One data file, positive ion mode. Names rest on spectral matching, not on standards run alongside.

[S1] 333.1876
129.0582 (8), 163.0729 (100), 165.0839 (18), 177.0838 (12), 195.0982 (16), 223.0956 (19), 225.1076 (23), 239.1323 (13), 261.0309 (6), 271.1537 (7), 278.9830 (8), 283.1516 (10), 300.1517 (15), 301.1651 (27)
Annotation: Ion C12H25N6O5+, likely [M+H]+ of C12H24N6O5; structure open. Confidence 0.92. Retention time: 3.2 min.
Fragment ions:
- 300.1517 C11H20N6O4+•
- 283.1516 C11H19N6O3+ loss of CH6O2
- 223.0956 C10H13N3O3+•
- 195.0982 C6H15N2O5+
- 163.0729 C6H7N6+
Chance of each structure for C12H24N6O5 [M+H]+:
- COCN(COC)c1nc(NCO)nc(N(COC)COC)n1 (0.47)
- COCNc1nc(N(CO)COC)nc(N(COC)COC)n1 (0.30)
- something else (0.23)

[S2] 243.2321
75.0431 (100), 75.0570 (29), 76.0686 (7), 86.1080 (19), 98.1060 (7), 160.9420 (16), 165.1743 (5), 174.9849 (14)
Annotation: Ion C15H31O2+, likely [M+H]+ of C15H30O2; structure open. Confidence 0.95. Retention time: 7.9 min.
Fragment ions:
- 75.0431 C3H7O2+
Chance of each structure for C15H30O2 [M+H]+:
- Dodecyl propionate, CCCCCCCCCCCCOC(=O)CC (0.46)
- 10-methylundecyl propanoate, CCC(=O)OCCCCCCCCCC(C)C (0.05)
- something else (0.49)

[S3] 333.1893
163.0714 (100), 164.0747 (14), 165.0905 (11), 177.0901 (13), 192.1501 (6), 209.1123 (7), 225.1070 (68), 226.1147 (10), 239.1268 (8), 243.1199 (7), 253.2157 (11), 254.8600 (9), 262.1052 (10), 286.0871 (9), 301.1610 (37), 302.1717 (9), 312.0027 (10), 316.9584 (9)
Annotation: Ion C12H25N6O5+, likely [M+H]+ of C12H24N6O5; structure open. Confidence 0.92. Retention time: 3.2 min.
Fragment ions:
- 301.1610 C11H21N6O4+ loss of CH4O
- 243.1199 C8H15N6O3+ loss of C4H10O2
- 226.1147 C5H16N5O5+
- 209.1123 C7H17N2O5+
- 192.1501 C11H18N3+
Chance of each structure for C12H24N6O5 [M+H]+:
- COCN(COC)c1nc(NCO)nc(N(COC)COC)n1 (0.47)
- COCNc1nc(N(CO)COC)nc(N(COC)COC)n1 (0.30)
- something else (0.23)

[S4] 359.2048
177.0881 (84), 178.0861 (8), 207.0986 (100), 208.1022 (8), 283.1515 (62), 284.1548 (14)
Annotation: Ion formula C14H27N6O5+; adduct and structure open. Likely class: Organonitrogen compounds. Confidence 0.97. Retention time: 3.9 min.
Fragment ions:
- 283.1515 C11H19N6O3+ loss of C3H8O2
- 207.0986 C7H15N2O5+
- 178.0861 C10H12NO2+
Chance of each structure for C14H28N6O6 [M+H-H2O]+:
- COCN(CO)c1nc(N(COC)COC)nc(N(COC)COC)n1 (0.30)
- something else (0.70)

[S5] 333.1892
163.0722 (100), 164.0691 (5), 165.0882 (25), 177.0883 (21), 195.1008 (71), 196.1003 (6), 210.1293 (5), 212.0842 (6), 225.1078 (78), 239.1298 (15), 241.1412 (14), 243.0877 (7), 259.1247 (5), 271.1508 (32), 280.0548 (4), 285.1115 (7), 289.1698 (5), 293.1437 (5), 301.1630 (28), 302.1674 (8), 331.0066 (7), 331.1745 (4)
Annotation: Ion C12H25N6O5+, likely [M+H]+ of C12H24N6O5; structure open. Confidence 0.94. Retention time: 3.0 min.
Fragment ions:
- 301.1630 C11H21N6O4+ loss of CH4O
- 271.1508 C10H19N6O3+ loss of C2H6O2
- 241.1412 C9H17N6O2+ loss of C3H8O3
- 177.0883 C7H9N6+
- 165.0882 C6H9N6+
Chance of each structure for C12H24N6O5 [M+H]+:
- COCN(COC)c1nc(NCO)nc(N(COC)COC)n1 (0.47)
- COCNc1nc(N(CO)COC)nc(N(COC)COC)n1 (0.30)
- something else (0.23)

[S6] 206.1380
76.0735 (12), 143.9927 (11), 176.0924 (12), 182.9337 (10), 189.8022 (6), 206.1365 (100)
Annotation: Not annotated. Retention time: 2.6 min.

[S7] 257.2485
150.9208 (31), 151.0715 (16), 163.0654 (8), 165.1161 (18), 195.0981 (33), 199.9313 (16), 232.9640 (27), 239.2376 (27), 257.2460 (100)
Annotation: Not annotated. Retention time: 2.6 min.

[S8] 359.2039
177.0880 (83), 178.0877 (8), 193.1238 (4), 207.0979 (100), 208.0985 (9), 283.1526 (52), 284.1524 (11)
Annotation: Ion formula C14H27N6O5+; adduct and structure open. Confidence 0.97. Retention time: 3.9 min.
Fragment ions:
- 207.0979 C7H15N2O5+
Chance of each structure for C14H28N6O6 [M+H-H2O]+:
- COCN(CO)c1nc(N(COC)COC)nc(N(COC)COC)n1 (0.30)
- something else (0.70)

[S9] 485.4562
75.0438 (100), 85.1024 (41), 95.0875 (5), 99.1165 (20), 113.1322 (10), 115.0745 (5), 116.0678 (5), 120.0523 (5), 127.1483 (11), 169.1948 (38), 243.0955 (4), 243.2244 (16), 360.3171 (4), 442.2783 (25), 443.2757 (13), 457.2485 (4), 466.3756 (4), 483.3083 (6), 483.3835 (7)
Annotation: Ion formula C30H61O4+; adduct and structure open. Confidence 0.99. Retention time: 7.9 min.
Fragment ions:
- 169.1948 C12H25+
- 127.1483 C9H19+
- 115.0745 C6H11O2+
- 113.1322 C8H17+
- 99.1165 C7H15+
- 75.0438 C3H7O2+
Chance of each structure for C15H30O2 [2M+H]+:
- Dodecyl propionate, CCCCCCCCCCCCOC(=O)CC (0.23)
- 2,5,7,7-tetramethyloctyl propanoate, CCC(=O)OCC(C)CCC(C)CC(C)(C)C (0.06)
- CCCCCC(CCCCC)COC(=O)CC (in silico) (0.03)
- 2-butyloctyl propanoate, CCCCCCC(CCCC)COC(=O)CC (in silico) (0.03)
- something else (0.65)

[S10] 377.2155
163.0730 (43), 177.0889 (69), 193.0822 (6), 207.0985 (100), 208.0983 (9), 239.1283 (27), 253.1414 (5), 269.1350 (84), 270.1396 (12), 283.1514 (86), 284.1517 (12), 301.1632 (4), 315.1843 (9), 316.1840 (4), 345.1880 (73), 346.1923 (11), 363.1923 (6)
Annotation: Level 3: C14H28N6O6 | [M+H]+ | COCN(CO)c1nc(N(COC)COC)nc(N(COC)COC)n1 or isomer. Retention time: 3.4 min.
Fragment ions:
- 283.1514 C11H19N6O3+ loss of C3H10O3
- 269.1350 C12H19N3O4+•
- 177.0889 C7H9N6+
- 163.0730 C6H7N6+

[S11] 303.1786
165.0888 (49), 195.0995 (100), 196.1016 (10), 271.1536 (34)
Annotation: Ion formula C11H23N6O4+; adduct and structure open. Confidence 0.90. Retention time: 2.7 min.
Fragment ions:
- 195.0995 C9H13N3O2+•
- 165.0888 C6H9N6+

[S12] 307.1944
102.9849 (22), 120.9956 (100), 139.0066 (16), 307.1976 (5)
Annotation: Ion C15H31O4S+, likely [M+H]+ of C15H30O4S; structure open. Confidence 0.97. Retention time: 7.5 min.
Fragment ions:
- 139.0066 C3H7O4S+
- 120.9956 C3H5O3S+
- 102.9849 C3H3O2S+

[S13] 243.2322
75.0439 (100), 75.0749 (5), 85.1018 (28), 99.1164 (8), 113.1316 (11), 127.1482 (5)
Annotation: Ion formula C15H31O2+; adduct and structure open. Confidence 1.00. Retention time: 7.8 min.
Fragment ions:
- 127.1482 C9H19+
- 113.1316 C8H17+
- 99.1164 C7H15+
- 85.1018 C6H13+
- 75.0439 C3H7O2+
Chance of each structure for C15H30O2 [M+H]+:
- Dodecyl propionate, CCCCCCCCCCCCOC(=O)CC (0.29)
- something else (0.71)

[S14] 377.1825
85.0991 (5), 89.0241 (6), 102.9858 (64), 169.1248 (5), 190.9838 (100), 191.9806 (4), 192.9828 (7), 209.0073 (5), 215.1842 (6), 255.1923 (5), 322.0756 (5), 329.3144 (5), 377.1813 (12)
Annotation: Unassigned. Retention time: 7.4 min.

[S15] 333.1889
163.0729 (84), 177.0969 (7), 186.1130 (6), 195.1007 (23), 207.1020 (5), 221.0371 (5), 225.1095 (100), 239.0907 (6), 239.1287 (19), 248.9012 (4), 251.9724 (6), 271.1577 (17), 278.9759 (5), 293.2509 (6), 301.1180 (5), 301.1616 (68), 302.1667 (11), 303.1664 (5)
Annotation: Ion C12H25N6O5+, likely [M+H]+ of C12H24N6O5; structure open. Confidence 0.92. Retention time: 3.1 min.
Fragment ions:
- 301.1616 C11H21N6O4+ loss of CH4O
- 225.1095 C10H15N3O3+•
- 186.1130 C9H16NO3+
- 177.0969 C5H13N4O3+
- 163.0729 C6H7N6+
Chance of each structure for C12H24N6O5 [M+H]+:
- COCN(COC)c1nc(NCO)nc(N(COC)COC)n1 (0.47)
- COCNc1nc(N(CO)COC)nc(N(COC)COC)n1 (0.30)
- something else (0.23)

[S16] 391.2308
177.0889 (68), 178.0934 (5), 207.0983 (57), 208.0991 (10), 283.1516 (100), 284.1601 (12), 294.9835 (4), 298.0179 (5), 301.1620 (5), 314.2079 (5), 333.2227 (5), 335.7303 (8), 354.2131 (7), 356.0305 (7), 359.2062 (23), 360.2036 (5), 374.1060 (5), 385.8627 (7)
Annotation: Formula C15H30N6O6, ion [M+H]+. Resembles Hexa(methoxymethyl)melamine (COCN(COC)c1nc(N(COC)COC)nc(N(COC)COC)n1) but not peak for peak; possibly an isomer. Retention time: 4.0 min.
Fragment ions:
- 301.1620 C11H21N6O4+ loss of C4H10O2
- 283.1516 C13H21N3O4+•
- 177.0889 C7H9N6+

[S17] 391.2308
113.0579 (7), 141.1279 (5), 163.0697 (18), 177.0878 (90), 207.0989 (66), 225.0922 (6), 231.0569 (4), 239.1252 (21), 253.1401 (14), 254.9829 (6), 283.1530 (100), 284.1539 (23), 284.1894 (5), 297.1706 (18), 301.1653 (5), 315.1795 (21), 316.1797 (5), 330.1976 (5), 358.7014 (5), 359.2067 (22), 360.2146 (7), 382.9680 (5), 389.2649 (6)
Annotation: Level 3: C15H30N6O6 | [M+H]+ | Hexa(methoxymethyl)melamine or isomer | COCN(COC)c1nc(N(COC)COC)nc(N(COC)COC)n1. Retention time: 3.8 min.
Fragment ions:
- 283.1530 C13H21N3O4+•
- 253.1401 C9H21N2O6+
- 207.0989 C8H11N6O+

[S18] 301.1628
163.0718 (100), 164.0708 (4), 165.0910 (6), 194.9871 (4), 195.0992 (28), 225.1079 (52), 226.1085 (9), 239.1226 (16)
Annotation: Ion C11H21N6O4+, likely [M+H]+ of C11H20N6O4; structure open. Confidence 0.91. Retention time: 3.0 min.
Fragment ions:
- 225.1079 C8H13N6O2+ loss of C3H8O2
- 195.0992 C7H11N6O+
Chance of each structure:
- COCNc1nc(N(CO)COC)nc(N(CO)COC)n1 as [M+H-H2O]+ (0.18)
- COCNc1nc(NC(C)=O)nc(N(COC)COC)n1 as [M+H]+ (0.07)
- COCN(CO)c1nc(NCO)nc(N(COC)COC)n1 as [M+H-H2O]+ (0.06)
- COCNc1nc(N(C)COC)nc(N(C=O)COC)n1 as [M+H]+ (0.04)
- something else (0.65)

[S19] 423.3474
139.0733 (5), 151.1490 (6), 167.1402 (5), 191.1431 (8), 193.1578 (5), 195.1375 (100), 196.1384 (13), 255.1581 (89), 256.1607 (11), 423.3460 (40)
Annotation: Ion formula C26H47O4+; adduct and structure open. Another ion of the same compound would help confirm this. Confidence 0.96. Retention time: 8.3 min.
Fragment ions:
- 423.3460 C26H47O4+ (precursor)
- 255.1581 C14H23O4+
- 195.1375 C12H19O2+
- 193.1578 C13H21O+
- 191.1431 C13H19O+
- 151.1490 C11H19+

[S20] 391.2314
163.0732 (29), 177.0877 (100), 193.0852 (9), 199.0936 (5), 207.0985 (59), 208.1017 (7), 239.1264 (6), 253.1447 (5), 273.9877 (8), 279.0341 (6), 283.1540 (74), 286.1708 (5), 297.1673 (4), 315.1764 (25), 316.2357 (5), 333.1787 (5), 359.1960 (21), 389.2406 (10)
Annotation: [M+H]+ of C15H30N6O6. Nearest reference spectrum Hexa(methoxymethyl)melamine, COCN(COC)c1nc(N(COC)COC)nc(N(COC)COC)n1; the fit is partial, so an isomer is as likely. Retention time: 3.7 min.
Fragment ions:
- 315.1764 C12H23N6O4+ loss of C3H8O2
- 283.1540 C13H21N3O4+•

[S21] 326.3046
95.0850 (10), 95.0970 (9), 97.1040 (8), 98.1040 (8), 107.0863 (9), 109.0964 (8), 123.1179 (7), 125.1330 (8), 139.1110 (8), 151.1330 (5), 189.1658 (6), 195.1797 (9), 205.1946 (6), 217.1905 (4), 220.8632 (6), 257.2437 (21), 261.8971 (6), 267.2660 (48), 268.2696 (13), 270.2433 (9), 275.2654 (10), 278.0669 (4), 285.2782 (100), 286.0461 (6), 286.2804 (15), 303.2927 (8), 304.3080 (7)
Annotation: Ion formula C20H40NO2+; adduct and structure open. Confidence 0.91. Retention time: 8.1 min.
Fragment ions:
- 285.2782 C18H37O2+ loss of C2H3N
- 270.2433 C16H32NO2+ loss of C4H8
- 139.1110 C9H15O+
- 125.1330 C9H17+
- 107.0863 C8H11+
- 95.0850 C7H11+

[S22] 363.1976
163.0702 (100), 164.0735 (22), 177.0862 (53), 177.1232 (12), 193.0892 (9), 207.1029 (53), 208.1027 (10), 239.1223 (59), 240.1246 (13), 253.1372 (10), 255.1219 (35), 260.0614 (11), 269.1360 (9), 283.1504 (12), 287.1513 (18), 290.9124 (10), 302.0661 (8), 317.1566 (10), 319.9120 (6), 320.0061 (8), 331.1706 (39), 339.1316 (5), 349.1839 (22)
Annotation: Ion C13H27N6O6+, likely [M+H]+ of C13H26N6O6; structure open. Likely class: Organonitrogen compounds. Confidence 0.94. Retention time: 3.0 min.
Fragment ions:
- 349.1839 C12H25N6O6+ loss of CH2
- 331.1706 C12H23N6O5+ loss of CH4O
- 317.1566 C11H21N6O5+ loss of C2H6O
- 283.1504 C11H19N6O3+ loss of C2H8O3
- 269.1360 C10H17N6O3+ loss of C3H10O3
- 255.1219 C11H17N3O4+•
- 208.1027 C5H14N5O4+
- 177.1232 C7H17N2O3+
- 177.0862 C6H13N2O4+
Chance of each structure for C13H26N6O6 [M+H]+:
- COCN(CO)c1nc(N(CO)COC)nc(N(COC)COC)n1 (0.46)
- COCN(COC)c1nc(N(CO)CO)nc(N(COC)COC)n1 (0.08)
- COCN(CO)c1nc(N(COC)COC)nc(N(CO)C(C)O)n1 (0.04)
- something else (0.42)

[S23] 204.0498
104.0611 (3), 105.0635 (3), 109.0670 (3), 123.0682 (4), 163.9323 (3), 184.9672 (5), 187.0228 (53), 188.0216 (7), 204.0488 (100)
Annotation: Ion formula C8H11FNO2S+; adduct and structure open. Confidence 0.96. Retention time: 2.0 min.
Fragment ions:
- 204.0488 C8H11FNO2S+ (precursor)
- 187.0228 C8H8FO2S+ loss of NH3

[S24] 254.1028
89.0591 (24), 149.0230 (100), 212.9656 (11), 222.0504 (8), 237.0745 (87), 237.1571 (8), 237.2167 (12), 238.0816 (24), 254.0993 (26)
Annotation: Ion C12H16NO5+, likely [M+NH4]+ of C12H12O5; structure open. Confidence 0.94. Retention time: 3.5 min.
Fragment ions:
- 254.0993 C12H16NO5+ (precursor)
- 237.0745 C12H13O5+ loss of NH3
- 149.0230 C8H5O3+
- 89.0591 C4H9O2+
Chance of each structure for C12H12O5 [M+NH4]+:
- O=C1OCCOCCOC(=O)c2ccccc21 (0.15)
- O=C1OCCOCCOC(=O)c2ccc1cc2 (0.03)
- something else (0.82)

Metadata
Organism or sample type: Homo sapiens
Acquired on: maXis
Material: saliva
Clinical group: healthy, caries free
Extract: methanol-water (4:1)
Method: C18 reverse phase, ESI positive, maXis
Dentition stage: Mixed
Data set: Children Saliva
